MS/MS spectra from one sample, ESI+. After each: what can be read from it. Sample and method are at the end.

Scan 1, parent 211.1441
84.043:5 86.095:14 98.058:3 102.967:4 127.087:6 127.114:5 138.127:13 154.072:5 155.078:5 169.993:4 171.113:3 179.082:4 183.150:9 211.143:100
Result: The ion is C11H19N2O2+. Class: Carboxylic acids and derivatives. Estimated probability 0.99. Eluted at 259 s.
Candidates for C11H18N2O2 [M+H]+, with the chance of each: Cyclo(proline-leucine), CC(C)CC1NC(=O)C2CCCN2C1=O 0.17 | CCCCC1NC(=O)C2CCCN2C1=O 0.06 | none of these 0.77
Peak formulas, by exact mass: 84.043 = C4H6NO+ | 86.095 = C5H12N+ | 127.087 = C6H11N2O+ (loss of C5H8O) | 138.127 = C9H16N+ (loss of C2H3NO2) | 171.113 = C8H15N2O2+ (loss of C3H4) | 183.150 = C10H19N2O+ (loss of CO) | 211.143 = C11H19N2O2+ (precursor)

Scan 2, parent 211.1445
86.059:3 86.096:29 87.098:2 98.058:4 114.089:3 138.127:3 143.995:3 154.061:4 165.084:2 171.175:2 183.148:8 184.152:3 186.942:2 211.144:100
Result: The ion is C11H19N2O2+. Class: Carboxylic acids and derivatives. Estimated probability 0.99. Eluted at 339 s.
Candidates for C11H18N2O2 [M+H]+, with the chance of each: Cyclo(proline-leucine), CC(C)CC1NC(=O)C2CCCN2C1=O 0.09 | CCCCC1NC(=O)C2CCCN2C1=O 0.06 | none of these 0.85
Peak formulas, by exact mass: 86.059 = C4H8NO+ | 86.096 = C5H12N+ | 138.127 = C9H16N+ (loss of C2H3NO2) | 183.148 = C10H19N2O+ (loss of CO) | 211.144 = C11H19N2O2+ (precursor)

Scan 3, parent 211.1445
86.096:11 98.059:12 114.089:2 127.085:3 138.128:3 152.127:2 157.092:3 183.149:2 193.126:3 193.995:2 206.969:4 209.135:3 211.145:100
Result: The ion is C11H19N2O2+. Estimated probability 0.98. Eluted at 408 s.
Candidates for C11H18N2O2 [M+H]+, with the chance of each: Cyclo(proline-leucine), CC(C)CC1NC(=O)C2CCCN2C1=O 0.13 | CCCCC1NC(=O)C2CCCN2C1=O 0.12 | none of these 0.75
Peak formulas, by exact mass: 86.096 = C5H12N+ | 98.059 = C5H8NO+ | 127.085 = C6H11N2O+ (loss of C5H8O) | 138.128 = C9H16N+ (loss of C2H3NO2) | 183.149 = C10H19N2O+ (loss of CO) | 211.145 = C11H19N2O2+ (precursor)

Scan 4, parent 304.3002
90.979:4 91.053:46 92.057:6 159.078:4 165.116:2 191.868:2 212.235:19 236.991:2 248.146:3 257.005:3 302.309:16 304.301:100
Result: The ion is C21H38N+. Class: Benzene and substituted derivatives. Estimated probability 1.00. Eluted at 601 s.
Peak formulas, by exact mass: 91.053 = C7H7+ | 212.235 = C14H30N+ (loss of C7H8) | 304.301 = C21H38N+ (precursor)

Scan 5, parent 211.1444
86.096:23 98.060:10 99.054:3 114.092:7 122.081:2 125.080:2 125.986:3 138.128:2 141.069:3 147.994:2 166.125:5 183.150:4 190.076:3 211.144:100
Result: The ion is C11H19N2O2+. Estimated probability 0.99. Eluted at 763 s.
Candidates for C11H18N2O2 [M+H]+, with the chance of each: Cyclo(proline-leucine), CC(C)CC1NC(=O)C2CCCN2C1=O 0.10 | CCCCC1NC(=O)C2CCCN2C1=O 0.08 | none of these 0.82
Peak formulas, by exact mass: 86.096 = C5H12N+ | 98.060 = C5H8NO+ | 99.054 = C4H7N2O+ | 114.092 = C6H12NO+ (loss of C5H7NO) | 138.128 = C9H16N+ (loss of C2H3NO2) | 211.144 = C11H19N2O2+ (precursor)

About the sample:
Source given for the study: Homo sapiens
Acquired on: maXis
Study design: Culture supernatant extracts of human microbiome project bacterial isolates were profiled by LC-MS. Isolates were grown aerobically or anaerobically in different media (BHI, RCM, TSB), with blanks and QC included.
Sample: setting: anaerobic; method: C18 reverse phase, positive ESI, maXis Impact HD; material: culture supernatant; medium: reinforced clostridial medium; extract: SPE, 100% methanol elution; strain: Bacteroides salyersiae CL02T12C01
Project: HMP cultures full set
